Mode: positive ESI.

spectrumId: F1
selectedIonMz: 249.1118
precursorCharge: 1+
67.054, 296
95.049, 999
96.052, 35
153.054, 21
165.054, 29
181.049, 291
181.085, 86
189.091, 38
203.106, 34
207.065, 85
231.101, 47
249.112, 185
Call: The ion is C14H17O4+. RT 5.3 min.
Annotated peaks: 67.054: C5H7+ (loss of C9H10O4) | 95.049: C6H7O+ (loss of C8H10O3) | 181.049: C9H9O4+ (loss of C5H8) | 181.085: C10H13O3+ (loss of C4H4O) | 207.065: C11H11O4+ (loss of C3H6) | 231.101: C14H15O3+ (loss of H2O) | 249.112: C14H17O4+ (precursor)

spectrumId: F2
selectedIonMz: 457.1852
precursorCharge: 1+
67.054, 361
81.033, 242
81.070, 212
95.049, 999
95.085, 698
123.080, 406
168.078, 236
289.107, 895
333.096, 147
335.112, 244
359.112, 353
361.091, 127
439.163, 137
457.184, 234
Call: The ion is C25H29O8+. RT 5.3 min.
Annotated peaks: 67.054: C5H7+ | 81.033: C5H5O+ | 81.070: C6H9+ | 95.049: C6H7O+ | 95.085: C7H11+ | 123.080: C8H11O+ | 168.078: C9H12O3+• | 289.107: C16H17O5+ (loss of C9H12O3) | 333.096: C17H17O7+ (loss of C8H12O) | 335.112: C17H19O7+ (loss of C8H10O) | 359.112: C19H19O7+ (loss of C6H10O) | 361.091: C18H17O8+ (loss of C7H12) | 457.184: C25H29O8+ (precursor)

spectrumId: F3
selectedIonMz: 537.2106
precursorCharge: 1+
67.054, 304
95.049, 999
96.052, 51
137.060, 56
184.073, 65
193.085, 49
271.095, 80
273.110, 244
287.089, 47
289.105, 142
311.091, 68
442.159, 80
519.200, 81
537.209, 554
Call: The ion is C30H33O9+. RT 5.4 min.
Annotated peaks: 67.054: C5H7+ | 95.049: C6H7O+ | 137.060: C8H9O2+ | 193.085: C11H13O3+ | 311.091: C18H15O5+ | 519.200: C30H31O8+ (loss of H2O) | 537.209: C30H33O9+ (precursor)

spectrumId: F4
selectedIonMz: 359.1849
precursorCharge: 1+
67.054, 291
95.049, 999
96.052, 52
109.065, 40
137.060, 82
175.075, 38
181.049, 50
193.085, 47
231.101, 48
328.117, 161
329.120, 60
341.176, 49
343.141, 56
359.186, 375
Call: The ion is C21H27O5+. RT 5.1 min.
Annotated peaks: 67.054: C5H7+ | 95.049: C6H7O+ | 109.065: C7H9O+ | 137.060: C8H9O2+ | 181.049: C9H9O4+ (loss of C12H18O) | 193.085: C11H13O3+ (loss of C10H14O2) | 231.101: C14H15O3+ (loss of C7H12O2) | 359.186: C21H27O5+ (precursor)

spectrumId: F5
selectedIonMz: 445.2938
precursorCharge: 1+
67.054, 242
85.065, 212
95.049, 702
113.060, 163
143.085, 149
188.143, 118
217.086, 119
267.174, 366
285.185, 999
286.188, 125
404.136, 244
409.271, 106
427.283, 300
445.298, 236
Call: The ion is C27H41O5+. Likely class: Steroids and steroid derivatives. RT 5.4 min.
Annotated peaks: 67.054: C5H7+ | 85.065: C5H9O+ | 95.049: C6H7O+ | 113.060: C6H9O2+ | 143.085: C11H11+ | 217.086: C13H13O3+ | 267.174: C19H23O+ (loss of C8H18O4) | 285.185: C19H25O2+ (loss of C8H16O3) | 427.283: C27H39O4+ (loss of H2O) | 445.298: C27H41O5+ (precursor)

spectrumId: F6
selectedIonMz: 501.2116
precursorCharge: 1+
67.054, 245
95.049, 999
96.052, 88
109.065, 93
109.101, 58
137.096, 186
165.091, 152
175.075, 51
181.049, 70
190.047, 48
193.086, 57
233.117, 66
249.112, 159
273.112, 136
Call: The ion is C27H33O9+. RT 5.2 min.
Annotated peaks: 67.054: C5H7+ | 95.049: C6H7O+ | 109.065: C7H9O+ | 109.101: C8H13+ | 137.096: C9H13O+ | 165.091: C10H13O2+ | 175.075: C11H11O2+ | 181.049: C9H9O4+ | 193.086: C11H13O3+ | 233.117: C14H17O3+ | 249.112: C14H17O4+ | 273.112: C16H17O4+

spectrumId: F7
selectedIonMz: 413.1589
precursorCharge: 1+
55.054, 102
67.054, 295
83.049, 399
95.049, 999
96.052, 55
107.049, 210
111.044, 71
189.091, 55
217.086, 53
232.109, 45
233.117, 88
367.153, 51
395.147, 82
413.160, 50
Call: The ion is C23H25O7+. RT 5.4 min.
Annotated peaks: 55.054: C4H7+ | 67.054: C5H7+ | 83.049: C5H7O+ | 95.049: C6H7O+ | 107.049: C7H7O+ | 111.044: C6H7O2+ | 189.091: C12H13O2+ | 217.086: C13H13O3+ (loss of C10H12O4) | 233.117: C14H17O3+ (loss of C9H8O4) | 367.153: C22H23O5+ (loss of CH2O2) | 395.147: C23H23O6+ (loss of H2O) | 413.160: C23H25O7+ (precursor)

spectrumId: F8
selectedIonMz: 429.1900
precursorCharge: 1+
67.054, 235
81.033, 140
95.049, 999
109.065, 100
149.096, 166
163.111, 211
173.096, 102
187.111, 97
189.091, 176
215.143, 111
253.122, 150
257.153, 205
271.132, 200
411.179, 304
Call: The ion is C24H29O7+. RT 5.3 min.
Annotated peaks: 67.054: C5H7+ | 81.033: C5H5O+ | 95.049: C6H7O+ | 109.065: C7H9O+ | 149.096: C10H13O+ | 163.111: C11H15O+ | 173.096: C12H13O+ | 187.111: C13H15O+ | 189.091: C12H13O2+ | 215.143: C15H19O+ | 253.122: C17H17O2+ (loss of C7H12O5) | 257.153: C17H21O2+ (loss of C7H8O5) | 271.132: C17H19O3+ (loss of C7H10O4) | 411.179: C24H27O6+ (loss of H2O)

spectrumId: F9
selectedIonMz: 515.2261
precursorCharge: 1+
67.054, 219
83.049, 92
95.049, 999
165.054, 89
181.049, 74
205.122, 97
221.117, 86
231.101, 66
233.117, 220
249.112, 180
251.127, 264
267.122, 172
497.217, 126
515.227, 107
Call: The ion is C28H35O9+. RT 5.3 min.
Annotated peaks: 67.054: C5H7+ | 83.049: C5H7O+ | 95.049: C6H7O+ | 165.054: C9H9O3+ | 181.049: C9H9O4+ | 205.122: C13H17O2+ | 221.117: C13H17O3+ | 231.101: C14H15O3+ | 233.117: C14H17O3+ | 249.112: C14H17O4+ | 251.127: C14H19O4+ | 267.122: C14H19O5+ | 497.217: C28H33O8+ (loss of H2O) | 515.227: C28H35O9+ (precursor)

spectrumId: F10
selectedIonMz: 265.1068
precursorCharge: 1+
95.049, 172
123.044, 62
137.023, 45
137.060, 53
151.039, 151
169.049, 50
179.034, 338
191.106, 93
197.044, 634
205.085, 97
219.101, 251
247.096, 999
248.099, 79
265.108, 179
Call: The ion is C14H17O5+. RT 5.2 min.
Annotated peaks: 95.049: C6H7O+ (loss of C8H10O4) | 123.044: C7H7O2+ (loss of C7H10O3) | 137.023: C7H5O3+ (loss of C7H12O2) | 137.060: C8H9O2+ (loss of C6H8O3) | 151.039: C8H7O3+ (loss of C6H10O2) | 169.049: C8H9O4+ (loss of C6H8O) | 179.034: C9H7O4+ (loss of C5H10O) | 191.106: C12H15O2+ (loss of C2H2O3) | 197.044: C9H9O5+ (loss of C5H8) | 205.085: C12H13O3+ (loss of C2H4O2) | 219.101: C13H15O3+ (loss of CH2O2) | 247.096: C14H15O4+ (loss of H2O) | 265.108: C14H17O5+ (precursor)

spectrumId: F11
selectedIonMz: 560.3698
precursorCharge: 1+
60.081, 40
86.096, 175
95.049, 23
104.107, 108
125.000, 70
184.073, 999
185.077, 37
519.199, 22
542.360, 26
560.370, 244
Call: [M+H]+ of LPC 21:3, C29H54NO7P (rule-based lipid annotation). The chain is known only by its carbons and double bonds. RT 5.5 min.
Annotated peaks: 86.096: C5H12N+ | 104.107: C5H14NO+ | 125.000: C2H6O4P+ | 184.073: C5H15NO4P+ | 560.370: C29H55NO7P+ (precursor)

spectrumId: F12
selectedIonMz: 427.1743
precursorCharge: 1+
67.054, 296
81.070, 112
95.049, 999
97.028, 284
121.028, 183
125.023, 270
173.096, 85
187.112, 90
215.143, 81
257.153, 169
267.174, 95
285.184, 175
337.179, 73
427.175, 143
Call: The ion is C24H27O7+. RT 5.4 min.
Annotated peaks: 67.054: C5H7+ | 81.070: C6H9+ | 95.049: C6H7O+ | 97.028: C5H5O2+ | 121.028: C7H5O2+ | 125.023: C6H5O3+ | 173.096: C12H13O+ | 187.112: C13H15O+ | 215.143: C15H19O+ | 257.153: C17H21O2+ (loss of C7H6O5) | 267.174: C19H23O+ (loss of C5H4O6) | 337.179: C22H25O3+ (loss of C2H2O4) | 427.175: C24H27O7+ (precursor)

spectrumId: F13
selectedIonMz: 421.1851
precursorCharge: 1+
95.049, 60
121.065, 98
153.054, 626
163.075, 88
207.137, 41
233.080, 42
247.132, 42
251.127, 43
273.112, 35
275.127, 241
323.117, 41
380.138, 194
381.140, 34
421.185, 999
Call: C22H29O8+; most likely C22H28O8 as [M+H]+. No structure assigned. RT 5.3 min.
Structure candidates for C22H28O8 [M+H]+, most likely first: Emerone A, Cc1oc(=O)c2c(c1C)OC1(C)C(O)C(=O)C3(O)C(C)(C)C(=O)CC3(O)C(C)C1C2: 14% | Aspertetranone C, Cc1oc(=O)c2c(c1C)OC1(C)C(C2)C(C)C2(O)CC(=O)C(C)(C)C(=O)C2(O)C1O: 9% | something else: 77%
Annotated peaks: 95.049: C6H7O+ | 121.065: C8H9O+ | 153.054: C8H9O3+ | 163.075: C10H11O2+ | 207.137: C13H19O2+ | 233.080: C13H13O4+ (loss of C9H16O4) | 247.132: C15H19O3+ (loss of C7H10O5) | 251.127: C14H19O4+ (loss of C8H10O4) | 273.112: C16H17O4+ (loss of C6H12O4) | 275.127: C16H19O4+ (loss of C6H10O4) | 421.185: C22H29O8+ (precursor)

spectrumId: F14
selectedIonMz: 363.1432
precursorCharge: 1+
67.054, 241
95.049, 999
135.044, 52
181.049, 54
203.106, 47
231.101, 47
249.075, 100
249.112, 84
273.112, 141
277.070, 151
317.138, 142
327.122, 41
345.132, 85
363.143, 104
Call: The ion is C19H23O7+. RT 5.3 min.
Annotated peaks: 67.054: C5H7+ | 95.049: C6H7O+ | 135.044: C8H7O2+ | 181.049: C9H9O4+ (loss of C10H14O3) | 203.106: C13H15O2+ (loss of C6H8O5) | 231.101: C14H15O3+ (loss of C5H8O4) | 249.075: C13H13O5+ (loss of C6H10O2) | 249.112: C14H17O4+ (loss of C5H6O3) | 273.112: C16H17O4+ (loss of C3H6O3) | 277.070: C14H13O6+ (loss of C5H10O) | 317.138: C18H21O5+ (loss of CH2O2) | 327.122: C19H19O5+ (loss of 2 H2O) | 345.132: C19H21O6+ (loss of H2O) | 363.143: C19H23O7+ (precursor)

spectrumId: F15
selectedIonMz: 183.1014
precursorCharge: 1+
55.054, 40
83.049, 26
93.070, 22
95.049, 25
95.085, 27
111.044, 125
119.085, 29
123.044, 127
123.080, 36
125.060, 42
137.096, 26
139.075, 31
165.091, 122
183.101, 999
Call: The ion is C10H15O3+. RT 5.5 min.
Annotated peaks: 55.054: C4H7+ (loss of C6H8O3) | 83.049: C5H7O+ (loss of C5H8O2) | 93.070: C7H9+ (loss of C3H6O3) | 95.049: C6H7O+ (loss of C4H8O2) | 95.085: C7H11+ (loss of C3H4O3) | 111.044: C6H7O2+ (loss of C4H8O) | 119.085: C9H11+ (loss of CH2O2 + H2O) | 123.044: C7H7O2+ (loss of C3H8O) | 123.080: C8H11O+ (loss of C2H4O2) | 125.060: C7H9O2+ (loss of C3H6O) | 137.096: C9H13O+ (loss of CH2O2) | 139.075: C8H11O2+ (loss of C2H4O) | 165.091: C10H13O2+ (loss of H2O) | 183.101: C10H15O3+ (precursor)

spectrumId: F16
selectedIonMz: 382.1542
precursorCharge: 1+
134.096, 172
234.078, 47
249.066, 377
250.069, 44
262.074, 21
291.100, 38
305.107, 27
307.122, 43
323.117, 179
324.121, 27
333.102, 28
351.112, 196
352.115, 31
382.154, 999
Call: Level 3: C24H19N3O2 | [M+H]+ | Benzomalvin-A or isomer | c1cccc(CC2c3nc4ccccc4c(=O)n3-c3ccccc3C(=O)N2C)c1. (Organoheterocyclic compounds > Pyrimidodiazepines). RT 5.4 min.
Annotated peaks: 134.096: C9H12N+ | 234.078: C15H10N2O+• | 249.066: C15H9N2O2+ (loss of C9H11N) | 291.100: C17H13N3O2+• | 305.107: C22H13N2+ (loss of C2H7NO2) | 307.122: C22H15N2+ (loss of C2H5NO2) | 323.117: C22H15N2O+ (loss of C2H5NO) | 333.102: C23H13N2O+ (loss of CH7NO) | 351.112: C23H15N2O2+ (loss of CH5N) | 382.154: C24H20N3O2+ (precursor)

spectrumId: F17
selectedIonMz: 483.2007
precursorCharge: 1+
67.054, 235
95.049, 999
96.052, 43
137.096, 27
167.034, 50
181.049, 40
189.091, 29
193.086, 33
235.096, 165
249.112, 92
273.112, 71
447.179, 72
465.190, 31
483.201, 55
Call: The ion is C27H31O8+. RT 5.2 min.
Annotated peaks: 67.054: C5H7+ | 95.049: C6H7O+ | 167.034: C8H7O4+ | 235.096: C13H15O4+ | 249.112: C14H17O4+ | 273.112: C16H17O4+ | 447.179: C27H27O6+ (loss of 2 H2O) | 483.201: C27H31O8+ (precursor)

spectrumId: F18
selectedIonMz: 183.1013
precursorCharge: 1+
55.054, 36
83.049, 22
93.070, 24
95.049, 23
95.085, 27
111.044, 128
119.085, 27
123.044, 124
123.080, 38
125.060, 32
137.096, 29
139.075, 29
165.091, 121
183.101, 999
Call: The ion is C10H15O3+. RT 5.3 min.
Annotated peaks: 55.054: C4H7+ (loss of C6H8O3) | 83.049: C5H7O+ (loss of C5H8O2) | 93.070: C7H9+ (loss of C3H6O3) | 95.049: C6H7O+ (loss of C4H8O2) | 95.085: C7H11+ (loss of C3H4O3) | 111.044: C6H7O2+ (loss of C4H8O) | 119.085: C9H11+ (loss of CH2O2 + H2O) | 123.044: C7H7O2+ (loss of C3H8O) | 123.080: C8H11O+ (loss of C2H4O2) | 125.060: C7H9O2+ (loss of C3H6O) | 137.096: C9H13O+ (loss of CH2O2) | 139.075: C8H11O2+ (loss of C2H4O) | 165.091: C10H13O2+ (loss of H2O) | 183.101: C10H15O3+ (precursor)

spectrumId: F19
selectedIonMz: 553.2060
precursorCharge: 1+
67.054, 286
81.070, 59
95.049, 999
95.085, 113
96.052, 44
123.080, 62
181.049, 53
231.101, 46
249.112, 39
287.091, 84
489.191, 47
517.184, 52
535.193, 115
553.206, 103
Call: The ion is C30H33O10+. RT 5.3 min.
Annotated peaks: 67.054: C5H7+ | 81.070: C6H9+ | 95.049: C6H7O+ | 95.085: C7H11+ | 123.080: C8H11O+ | 181.049: C9H9O4+ | 231.101: C14H15O3+ | 287.091: C16H15O5+ | 489.191: C29H29O7+ (loss of CH2O2 + H2O) | 517.184: C30H29O8+ (loss of 2 H2O) | 553.206: C30H33O10+ (precursor)

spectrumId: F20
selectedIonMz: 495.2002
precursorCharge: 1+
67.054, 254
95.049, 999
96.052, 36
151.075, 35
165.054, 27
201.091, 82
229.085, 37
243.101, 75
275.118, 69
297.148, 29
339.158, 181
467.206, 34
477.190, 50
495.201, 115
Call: The ion is C28H31O8+. RT 5.2 min.
Structure candidates, most likely first: Bisvertinolone, CC=CC=CC(=O)C1=C(O)C2(C)C3C(C(=O)C=CC=CC)=C(O)C(C)=C(O)C3(C)OC2(O)C(C)(O)C1=O as [M+H-H2O]+: 9% | CC=CC=CC(=O)C12C(=O)C(C)=C(O)C(C)(O)C1C1C(=C(O)C=CC=CC)C(=O)C2(C)C(=O)C12CO2 as [M+H]+ (in silico): 7% | something else: 84%
Annotated peaks: 67.054: C5H7+ | 95.049: C6H7O+ | 201.091: C13H13O2+ | 243.101: C15H15O3+ | 339.158: C21H23O4+ (loss of C7H8O4) | 477.190: C28H29O7+ (loss of H2O) | 495.201: C28H31O8+ (precursor)

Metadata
Source given for the study: Alternaria
Mass spectrometer: Q Exactive
Time: 3 weeks
Extract: ethyl acetate
Method: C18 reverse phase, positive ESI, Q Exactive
Material: fungal culture extract
Dataset: Chemical and Genetic Fungal Diversity
Accession: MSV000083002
